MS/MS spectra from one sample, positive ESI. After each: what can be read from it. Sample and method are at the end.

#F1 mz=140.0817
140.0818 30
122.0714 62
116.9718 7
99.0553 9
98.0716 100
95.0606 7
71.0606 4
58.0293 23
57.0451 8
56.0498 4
Ion C6H10N3O+, likely [M+H]+ of C6H9N3O; structure open. Class: Organonitrogen compounds. Confidence 0.99. RT 7.0 min.
Candidates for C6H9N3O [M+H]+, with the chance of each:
N-(1-methylpyrazol-4-yl)acetamide, CC(=O)Nc1cnn(C)c1 (0.07)
N-(2-methyl-1H-imidazol-5-yl)acetamide, CC(=O)Nc1cnc(C)[nH]1 (0.06)
something else (0.87)

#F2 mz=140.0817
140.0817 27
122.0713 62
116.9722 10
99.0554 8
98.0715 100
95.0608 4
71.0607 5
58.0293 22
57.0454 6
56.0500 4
Ion C6H10N3O+, likely [M+H]+ of C6H9N3O; structure open. Class: Organonitrogen compounds. Confidence 0.98. RT 7.1 min.
Candidates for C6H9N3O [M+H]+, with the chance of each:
N-(1-methylpyrazol-4-yl)acetamide, CC(=O)Nc1cnn(C)c1 (0.07)
N-(2-methyl-1H-imidazol-5-yl)acetamide, CC(=O)Nc1cnc(C)[nH]1 (0.06)
something else (0.87)

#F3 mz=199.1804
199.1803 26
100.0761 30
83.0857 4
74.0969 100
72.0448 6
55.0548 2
Ion C11H23N2O+, likely [M+H]+ of C11H22N2O; structure open. Class: Organic carbonic acids and derivatives. Confidence 0.96. RT 6.9 min.
Candidates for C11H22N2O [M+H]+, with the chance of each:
3-cyclohexyl-1,1-diethylurea, CCN(CC)C(=O)NC1CCCCC1 (0.20)
something else (0.80)

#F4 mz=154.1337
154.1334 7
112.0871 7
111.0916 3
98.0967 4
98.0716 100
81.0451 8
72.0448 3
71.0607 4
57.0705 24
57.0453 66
Ion C8H16N3+, likely [M+H]+ of C8H15N3; structure open. Confidence 0.95. RT 7.1 min.

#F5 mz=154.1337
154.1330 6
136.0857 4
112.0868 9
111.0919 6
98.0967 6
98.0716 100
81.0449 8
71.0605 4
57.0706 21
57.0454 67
Ion C8H16N3+, likely [M+H]+ of C8H15N3; structure open. Confidence 0.95. RT 7.0 min.

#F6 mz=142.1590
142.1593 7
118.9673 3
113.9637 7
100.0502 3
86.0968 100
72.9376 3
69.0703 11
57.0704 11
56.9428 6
The ion is C9H20N+. Confidence 1.00. RT 6.9 min.

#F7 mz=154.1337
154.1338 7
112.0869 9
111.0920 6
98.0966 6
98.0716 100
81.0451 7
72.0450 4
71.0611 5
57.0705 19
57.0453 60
Ion C8H16N3+, likely [M+H]+ of C8H15N3; structure open. Confidence 0.95. RT 7.1 min.

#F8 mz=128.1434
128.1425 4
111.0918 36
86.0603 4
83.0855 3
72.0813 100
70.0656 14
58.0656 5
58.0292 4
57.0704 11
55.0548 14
Ion C8H18N+, likely [M+H]+ of C8H17N; structure open. Class: Organonitrogen compounds. Confidence 0.93. RT 7.0 min.

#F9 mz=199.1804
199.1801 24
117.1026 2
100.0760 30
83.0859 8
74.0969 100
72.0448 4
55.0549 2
Ion C11H23N2O+, likely [M+H]+ of C11H22N2O; structure open. Class: Organic carbonic acids and derivatives. Confidence 0.96. RT 7.0 min.
Candidates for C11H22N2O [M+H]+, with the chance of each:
3-cyclohexyl-1,1-diethylurea, CCN(CC)C(=O)NC1CCCCC1 (0.20)
something else (0.80)

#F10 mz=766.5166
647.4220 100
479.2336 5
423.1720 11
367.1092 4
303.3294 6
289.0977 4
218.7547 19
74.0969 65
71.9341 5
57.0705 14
No confident match or formula. RT 6.9 min.

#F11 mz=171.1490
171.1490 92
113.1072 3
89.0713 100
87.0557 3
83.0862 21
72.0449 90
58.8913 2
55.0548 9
Ion C9H19N2O+, likely [M+H]+ of C9H18N2O; structure open. Confidence 0.90. RT 7.0 min.
Candidates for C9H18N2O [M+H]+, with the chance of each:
3-Cyclohexyl-1,1-dimethylurea, CN(C)C(=O)NC1CCCCC1 (0.28)
something else (0.72)

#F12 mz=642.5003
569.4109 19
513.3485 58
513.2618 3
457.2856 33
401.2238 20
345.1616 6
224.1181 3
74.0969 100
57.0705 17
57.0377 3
No annotation. RT 7.0 min.

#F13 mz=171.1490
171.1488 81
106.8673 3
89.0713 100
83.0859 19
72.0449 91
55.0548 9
Ion C9H19N2O+, likely [M+H]+ of C9H18N2O; structure open. Confidence 0.91. RT 7.1 min.
Candidates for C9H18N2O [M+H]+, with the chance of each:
3-Cyclohexyl-1,1-dimethylurea, CN(C)C(=O)NC1CCCCC1 (0.28)
something else (0.72)

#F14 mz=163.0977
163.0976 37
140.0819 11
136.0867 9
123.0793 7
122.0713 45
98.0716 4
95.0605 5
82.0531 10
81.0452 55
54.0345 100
The ion is C8H11N4+. Confidence 1.00. RT 7.0 min.

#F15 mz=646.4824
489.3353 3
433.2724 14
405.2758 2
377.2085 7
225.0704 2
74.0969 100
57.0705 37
Unassigned. RT 7.2 min.

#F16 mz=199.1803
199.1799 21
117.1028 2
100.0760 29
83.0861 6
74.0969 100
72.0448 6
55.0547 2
Ion C11H23N2O+, likely [M+H]+ of C11H22N2O; structure open. Class: Organic carbonic acids and derivatives. Confidence 0.96. RT 7.1 min.
Candidates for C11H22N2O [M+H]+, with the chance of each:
3-cyclohexyl-1,1-diethylurea, CCN(CC)C(=O)NC1CCCCC1 (0.20)
something else (0.80)

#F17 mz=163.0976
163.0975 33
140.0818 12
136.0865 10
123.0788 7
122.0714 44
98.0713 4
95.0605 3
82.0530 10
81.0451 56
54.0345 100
The ion is C8H11N4+. Confidence 1.00. RT 7.1 min.

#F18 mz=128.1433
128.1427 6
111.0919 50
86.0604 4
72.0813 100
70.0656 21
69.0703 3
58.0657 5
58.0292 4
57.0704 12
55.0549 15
Ion C8H18N+, likely [M+H]+ of C8H17N; structure open. Class: Organonitrogen compounds. Confidence 0.93. RT 7.1 min.

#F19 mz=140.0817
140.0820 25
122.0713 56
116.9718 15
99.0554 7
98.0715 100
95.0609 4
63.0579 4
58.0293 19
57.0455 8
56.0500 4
Ion C6H10N3O+, likely [M+H]+ of C6H9N3O; structure open. Class: Organonitrogen compounds. Confidence 0.98. RT 7.1 min.
Candidates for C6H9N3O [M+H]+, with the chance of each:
N-(1-methylpyrazol-4-yl)acetamide, CC(=O)Nc1cnn(C)c1 (0.07)
N-(2-methyl-1H-imidazol-5-yl)acetamide, CC(=O)Nc1cnc(C)[nH]1 (0.06)
something else (0.87)

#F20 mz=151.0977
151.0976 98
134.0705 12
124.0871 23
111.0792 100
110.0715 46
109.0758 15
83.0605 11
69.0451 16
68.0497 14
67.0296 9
The ion is C7H11N4+. Confidence 1.00. RT 7.1 min.

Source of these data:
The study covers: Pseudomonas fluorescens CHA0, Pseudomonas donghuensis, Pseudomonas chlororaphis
Instrument: Q Exactive HF
Preparation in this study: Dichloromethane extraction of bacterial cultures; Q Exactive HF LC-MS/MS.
Study design: Three plant-growth-promoting Pseudomonas strains and their Tn5 mutants were extracted with dichloromethane and profiled by LC-MS/MS. The design compares mutants with wild types to identify metabolites controlled by the GacS/GacA two-component system.
Extract: dichloromethane
Dataset: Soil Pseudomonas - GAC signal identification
